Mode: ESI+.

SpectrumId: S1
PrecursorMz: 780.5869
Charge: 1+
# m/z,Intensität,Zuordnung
91.0539,3,
93.0696,5,C7H9+
95.0853,7,C7H11+
105.0698,3,
107.0854,5,C8H11+
109.1010,5,C8H13+
119.0854,4,C9H11+
120.9661,7,
121.1012,7,C9H13+
133.1012,4,C10H13+
135.1168,4,C10H15+
164.0084,9,
184.0734,4,
294.3156,13,C20H40N+
361.2738,6,C23H37O3+
389.3049,100,C25H41O3+
392.2922,21,C20H43NO4P+
736.5325,4,
END
Composition C45H83NO7P+; not identified further. Likely class: Glycerophospholipids. Retention time: 60.7 min.

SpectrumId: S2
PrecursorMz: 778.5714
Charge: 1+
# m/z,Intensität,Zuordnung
91.0539,5,C7H7+
93.0696,6,C7H9+
95.0854,7,C7H11+
107.0854,6,C8H11+
119.0855,7,C9H11+
120.9662,8,
121.1012,6,C9H13+
131.0856,6,C10H11+
133.1013,5,C10H13+
164.0085,10,
184.0734,20,C5H15NO4P+
294.3156,13,C20H40N+
359.2584,10,C23H35O3+
387.2896,100,C25H39O3+
392.2925,22,C20H43NO4P+
420.3239,5,C22H47NO4P+
636.5408,6,
734.5177,8,
END
Composition C45H81NO7P+; not identified further. Likely class: Glycerophospholipids. Retention time: 59.5 min.

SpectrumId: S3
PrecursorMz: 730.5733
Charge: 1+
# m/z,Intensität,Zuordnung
265.2527,2,
294.3157,4,C20H40N+
339.2896,100,C21H39O3+
364.2615,2,
367.3209,15,C23H43O3+
392.2925,17,C20H43NO4P+
END
Composition C41H81NO7P+; not identified further. Likely class: Glycerophospholipids. Retention time: 61.4 min.

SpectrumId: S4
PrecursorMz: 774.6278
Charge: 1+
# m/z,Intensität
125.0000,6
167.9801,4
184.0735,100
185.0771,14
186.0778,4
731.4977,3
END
Unassigned. Retention time: 60.3 min.

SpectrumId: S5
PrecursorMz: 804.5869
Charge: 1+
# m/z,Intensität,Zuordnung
91.0540,7,C7H7+
93.0697,7,C7H9+
95.0854,5,C7H11+
107.0855,5,C8H11+
117.0699,5,C9H9+
119.0856,8,C9H11+
120.9663,6,
121.1012,5,C9H13+
131.0857,7,C10H11+
133.1014,6,C10H13+
145.1014,5,C11H13+
164.0085,8,
184.0735,48,C5H15NO4P+
185.0772,9,
322.3471,18,C22H44N+
385.2740,100,C25H37O3+
420.3241,27,C22H47NO4P+
760.5349,5,
END
Composition C47H83NO7P+; not identified further. Likely class: Glycerophospholipids. Retention time: 60.3 min.

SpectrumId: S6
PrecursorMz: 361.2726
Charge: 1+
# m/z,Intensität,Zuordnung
91.0539,29,C7H7+
93.0696,30,C7H9+
95.0853,67,C7H11+
105.0697,25,C8H9+
107.0854,19,C8H11+
109.1011,38,C8H13+
119.0855,43,C9H11+
121.1012,30,C9H13+
123.1168,23,C9H15+
129.0546,40,C6H9O3+
131.0856,19,C10H11+
133.1013,33,C10H13+
135.1170,16,C10H15+
147.1167,17,C11H15+
203.1794,27,C15H23+
269.2267,24,C20H29+
287.2368,17,C20H31O+
361.2740,100,precursor
END
Composition C23H37O3+; not identified further. Retention time: 61.3 min.

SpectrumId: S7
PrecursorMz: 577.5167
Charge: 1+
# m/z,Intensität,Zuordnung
95.0854,16,C7H11+
97.1011,9,C7H13+
109.1012,13,C8H13+
111.1168,4,C8H15+
121.1013,5,C9H13+
123.1169,8,C9H15+
125.1326,2,C9H17+
135.1170,6,C10H15+
137.1327,4,C10H17+
149.1327,4,C11H17+
151.1484,3,C11H19+
163.1484,2,C12H19+
165.1640,2,C12H21+
221.2268,2,C16H29+
239.2373,10,C16H31O+
247.2424,5,C18H31+
265.2530,13,C18H33O+
577.5193,100,precursor
END
Composition C37H69O4+; not identified further. Likely class: Glycerolipids. Retention time: 61.2 min.

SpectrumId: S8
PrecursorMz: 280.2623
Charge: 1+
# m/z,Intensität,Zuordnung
95.0854,16,C7H11+
109.1011,17,C8H13+
114.0913,8,C6H12NO+
123.1169,12,C9H15+
128.1071,9,C7H14NO+
133.1013,8,C10H13+
135.1169,10,C10H15+
137.1326,8,C10H17+
149.1326,12,C11H17+
151.1483,8,C11H19+
161.1325,9,
163.1483,10,C12H19+
165.1639,10,C12H21+
175.1482,8,
179.1795,8,C13H23+
245.2265,73,C18H29+
263.2370,92,C18H31O+
280.2637,100,precursor
END
Composition C18H34NO+; not identified further. Retention time: 60.1 min.

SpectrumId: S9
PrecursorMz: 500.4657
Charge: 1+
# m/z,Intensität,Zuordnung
95.0851,4,C7H11+
109.1010,6,C8H13+
115.0753,100,C6H11O2+
122.9497,4,
123.1166,5,C9H15+
129.0920,4,C7H13O2+
135.0803,4,C9H11O+
161.1330,4,C12H17+
203.1799,8,C15H23+
206.1537,27,C13H20NO+
245.2259,6,C18H29+
262.2525,25,C18H32N+
353.0250,4,
369.3736,23,C24H49O2+
409.3977,5,
423.4203,82,C28H55O2+
482.4793,8,
497.8249,4,
END
Composition C30H62NO4+; not identified further. Retention time: 60.6 min.

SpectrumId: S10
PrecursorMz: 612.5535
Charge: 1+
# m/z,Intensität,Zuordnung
95.0855,11,C7H11+
109.1011,7,C8H13+
123.1166,5,C9H15+
221.0843,11,
239.2360,6,C16H31O+
264.2685,54,C18H34N+
265.2529,6,C18H33O+
266.2849,5,C18H36N+
283.0489,5,
283.2630,44,C18H35O2+
284.2949,7,C18H38NO+
313.2735,100,C19H37O3+
339.2893,92,C21H39O3+
355.0688,19,
356.0698,10,
357.0673,24,
577.5189,47,C37H69O4+
594.5811,32,
END
Composition C37H74NO5+; not identified further. Likely class: Glycerolipids. Retention time: 61.1 min.

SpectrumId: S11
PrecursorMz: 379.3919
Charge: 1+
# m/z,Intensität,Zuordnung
95.0852,100,C7H11+
96.0887,3,
97.1009,63,C7H13+
99.0802,11,C6H11O+
109.1010,63,C8H13+
111.1166,36,C8H15+
123.1166,37,C9H15+
125.1322,10,C9H17+
137.1324,16,C10H17+
151.1479,6,C11H19+
262.7791,2,
361.3801,5,
379.3903,27,precursor
END
Composition C26H51O+; not identified further. Retention time: 61.2 min.

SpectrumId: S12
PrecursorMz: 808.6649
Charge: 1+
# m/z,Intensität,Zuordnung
184.0735,3,
252.2688,19,C17H34N+
264.2688,100,C18H34N+
266.2845,2,
282.2794,10,C18H36NO+
616.6036,4,
628.6031,14,C42H78NO2+
630.6187,7,C42H80NO2+
646.6136,3,
END
Head-group and chain ions give hexosylceramide: HexCer 18:1;O2/24:2, C48H89NO8, [M+H]+. Retention time: 60.4 min.

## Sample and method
Species: Homo sapiens
Instrument: LTQ Orbitrap Velos
Study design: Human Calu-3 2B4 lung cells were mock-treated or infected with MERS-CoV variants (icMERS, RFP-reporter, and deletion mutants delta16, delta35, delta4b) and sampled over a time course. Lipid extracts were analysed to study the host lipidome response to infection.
This injection: time: 18 hours; material: Calu-3 2B4 cells; treatment: MERS-CoV expressing RFP infection; method: lipidomics, positive mode
Title: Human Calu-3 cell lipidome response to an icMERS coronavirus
